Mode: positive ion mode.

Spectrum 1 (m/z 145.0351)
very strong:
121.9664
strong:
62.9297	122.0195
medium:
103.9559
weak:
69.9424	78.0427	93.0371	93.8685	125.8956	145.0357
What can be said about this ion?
No confident match or formula. RT 11.5 min.

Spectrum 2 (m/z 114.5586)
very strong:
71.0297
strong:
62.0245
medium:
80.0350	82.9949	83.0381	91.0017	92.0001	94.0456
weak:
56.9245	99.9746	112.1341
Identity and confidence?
Not annotated. RT 11.6 min.

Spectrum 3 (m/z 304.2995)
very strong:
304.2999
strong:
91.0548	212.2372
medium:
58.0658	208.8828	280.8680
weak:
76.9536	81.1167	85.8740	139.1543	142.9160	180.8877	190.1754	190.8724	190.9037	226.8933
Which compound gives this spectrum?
Benzododecinium, CCCCCCCCCCCC[N+](C)(C)Cc1ccccc1 or a close isomer (C21H38N, [M]+). Likely class: Benzene and substituted derivatives. Confidence 0.99. RT 11.7 min.
Possible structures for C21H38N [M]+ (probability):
  Benzododecinium, CCCCCCCCCCCC[N+](C)(C)Cc1ccccc1, p=0.99
  other, p=0.01
Peaks:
  304.2999 = C21H38N+ (precursor)
  212.2372 = C14H30N+
  91.0548 = C7H7+
  58.0658 = C3H8N+

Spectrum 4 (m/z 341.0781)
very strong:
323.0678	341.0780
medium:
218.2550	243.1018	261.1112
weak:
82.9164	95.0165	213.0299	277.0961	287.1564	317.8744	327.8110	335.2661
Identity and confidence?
Not annotated. RT 11.7 min.

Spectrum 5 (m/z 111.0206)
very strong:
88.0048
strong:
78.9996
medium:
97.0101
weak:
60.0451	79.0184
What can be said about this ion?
Unknown. RT 11.7 min.

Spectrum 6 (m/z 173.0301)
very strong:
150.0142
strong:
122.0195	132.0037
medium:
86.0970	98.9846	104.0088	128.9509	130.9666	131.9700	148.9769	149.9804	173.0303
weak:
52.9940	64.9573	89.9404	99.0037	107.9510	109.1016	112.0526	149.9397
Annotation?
Not annotated. RT 11.8 min.

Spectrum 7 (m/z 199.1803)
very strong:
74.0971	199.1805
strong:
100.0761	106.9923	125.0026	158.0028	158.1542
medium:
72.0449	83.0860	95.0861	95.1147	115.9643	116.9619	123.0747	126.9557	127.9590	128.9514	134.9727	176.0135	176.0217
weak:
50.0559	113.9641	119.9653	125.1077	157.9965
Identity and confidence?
Ion formula C11H23N2O+; adduct and structure open. Likely class: Organic carbonic acids and derivatives. Confidence 0.99. RT 11.8 min.
Peaks:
  199.1805 = C11H23N2O+ (precursor)
  158.1542 = C9H20NO+
  100.0761 = C5H10NO+
  95.0861 = C7H11+
  83.0860 = C6H11+
  74.0971 = C4H12N+
  72.0449 = C3H6NO+

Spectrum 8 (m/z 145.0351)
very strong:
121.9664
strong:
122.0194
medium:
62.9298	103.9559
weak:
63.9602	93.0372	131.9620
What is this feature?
Not annotated. RT 11.8 min.

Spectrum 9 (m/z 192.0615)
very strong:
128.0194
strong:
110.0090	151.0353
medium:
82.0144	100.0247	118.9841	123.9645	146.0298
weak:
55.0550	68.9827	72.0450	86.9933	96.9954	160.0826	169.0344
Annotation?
Unknown. RT 11.9 min.

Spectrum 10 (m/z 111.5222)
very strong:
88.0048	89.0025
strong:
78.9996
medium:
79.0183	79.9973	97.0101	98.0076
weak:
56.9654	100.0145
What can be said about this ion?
Unknown. RT 12.1 min.

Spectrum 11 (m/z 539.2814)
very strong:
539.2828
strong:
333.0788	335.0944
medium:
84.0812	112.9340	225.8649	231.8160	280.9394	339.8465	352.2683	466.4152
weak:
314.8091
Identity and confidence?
Not annotated. RT 12.1 min.

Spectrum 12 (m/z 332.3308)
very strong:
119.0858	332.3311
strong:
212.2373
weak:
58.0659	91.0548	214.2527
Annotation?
Ion formula C23H42N+; adduct and structure open. Likely class: Benzene and substituted derivatives. Confidence 1.00. RT 12.1 min.
Peaks:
  332.3311 = C23H42N+ (precursor)
  212.2373 = C14H30N+
  119.0858 = C9H11+

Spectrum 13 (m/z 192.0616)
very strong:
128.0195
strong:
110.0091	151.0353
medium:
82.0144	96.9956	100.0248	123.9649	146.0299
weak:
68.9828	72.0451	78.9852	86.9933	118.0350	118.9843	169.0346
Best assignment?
Not annotated. RT 12.1 min.

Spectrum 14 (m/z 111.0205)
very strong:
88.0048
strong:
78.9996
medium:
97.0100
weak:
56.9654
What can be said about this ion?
No confident match or formula. RT 12.2 min.

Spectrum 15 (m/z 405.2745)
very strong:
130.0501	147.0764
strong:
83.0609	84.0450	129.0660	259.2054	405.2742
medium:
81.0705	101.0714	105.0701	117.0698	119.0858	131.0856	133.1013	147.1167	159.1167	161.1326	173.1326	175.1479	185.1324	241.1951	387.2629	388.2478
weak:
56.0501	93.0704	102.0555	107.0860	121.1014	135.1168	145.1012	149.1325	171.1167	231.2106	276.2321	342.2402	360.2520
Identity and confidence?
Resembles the [M+H]+ spectrum of FA 20:3 amide of glutamine (m/z 435.3217); the precursor differs by -C2H6. Formula C23H36N2O4, [M+H]+. The formula is firmer than the structure. RT 12.2 min.
Peaks:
  405.2742 = C23H37N2O4+ (precursor)
  276.2321 = C18H30NO+
  259.2054 = C18H27O+
  241.1951 = C18H25+
  175.1479 = C13H19+
  173.1326 = C13H17+
  171.1167 = C13H15+
  161.1326 = C12H17+
  159.1167 = C12H15+
  149.1325 = C11H17+
  147.1167 = C11H15+
  147.0764 = C5H11N2O3+
  145.1012 = C11H13+
  135.1168 = C10H15+
  133.1013 = C10H13+
  131.0856 = C10H11+
  130.0501 = C5H8NO3+
  129.0660 = C5H9N2O2+
  121.1014 = C9H13+
  119.0858 = C9H11+
  117.0698 = C9H9+
  107.0860 = C8H11+
  105.0701 = C8H9+
  102.0555 = C4H8NO2+
  101.0714 = C4H9N2O+
  93.0704 = C7H9+
  84.0450 = C4H6NO+
  83.0609 = C4H7N2+
  81.0705 = C6H9+

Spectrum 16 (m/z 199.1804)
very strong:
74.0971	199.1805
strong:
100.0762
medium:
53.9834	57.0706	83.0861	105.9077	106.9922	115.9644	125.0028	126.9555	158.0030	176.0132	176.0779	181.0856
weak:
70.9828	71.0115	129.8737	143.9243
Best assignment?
C11H23N2O+; most likely C11H22N2O as [M+H]+. No structure assigned. Likely class: Organic carbonic acids and derivatives. Confidence 0.94. RT 12.2 min.
Possible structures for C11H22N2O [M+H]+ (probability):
  3-cyclohexyl-1,1-diethylurea, CCN(CC)C(=O)NC1CCCCC1, p=0.32
  other, p=0.68
Peaks:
  199.1805 = C11H23N2O+ (precursor)
  100.0762 = C5H10NO+
  83.0861 = C6H11+
  74.0971 = C4H12N+
  57.0706 = C4H9+

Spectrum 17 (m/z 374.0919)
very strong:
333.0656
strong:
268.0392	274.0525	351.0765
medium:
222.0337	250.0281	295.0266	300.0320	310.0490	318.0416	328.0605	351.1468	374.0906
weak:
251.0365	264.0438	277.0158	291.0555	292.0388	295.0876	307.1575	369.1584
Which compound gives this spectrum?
No annotation. RT 12.2 min.

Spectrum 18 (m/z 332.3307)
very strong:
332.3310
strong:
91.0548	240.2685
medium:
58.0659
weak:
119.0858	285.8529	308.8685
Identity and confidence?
Benzyl-dimethyl-tetradecylammonium, CCCCCCCCCCCCCC[N+](C)(C)Cc1ccccc1 or a close isomer (C23H42N, [M]+). Likely class: Benzene and substituted derivatives. Confidence 0.95. RT 12.3 min.
Possible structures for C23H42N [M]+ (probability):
  Benzyl-dimethyl-tetradecylammonium, CCCCCCCCCCCCCC[N+](C)(C)Cc1ccccc1, p=0.95
  other, p=0.05
Peaks:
  332.3310 = C23H42N+ (precursor)
  240.2685 = C16H34N+
  119.0858 = C9H11+
  91.0548 = C7H7+
  58.0659 = C3H8N+

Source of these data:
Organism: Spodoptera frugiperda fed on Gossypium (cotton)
Acquired on: Q Exactive
Preparation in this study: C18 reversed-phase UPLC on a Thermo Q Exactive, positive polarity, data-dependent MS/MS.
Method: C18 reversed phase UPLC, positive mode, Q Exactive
Material: larval midgut content
Study: Massive Cotton pos gutcontent faeces
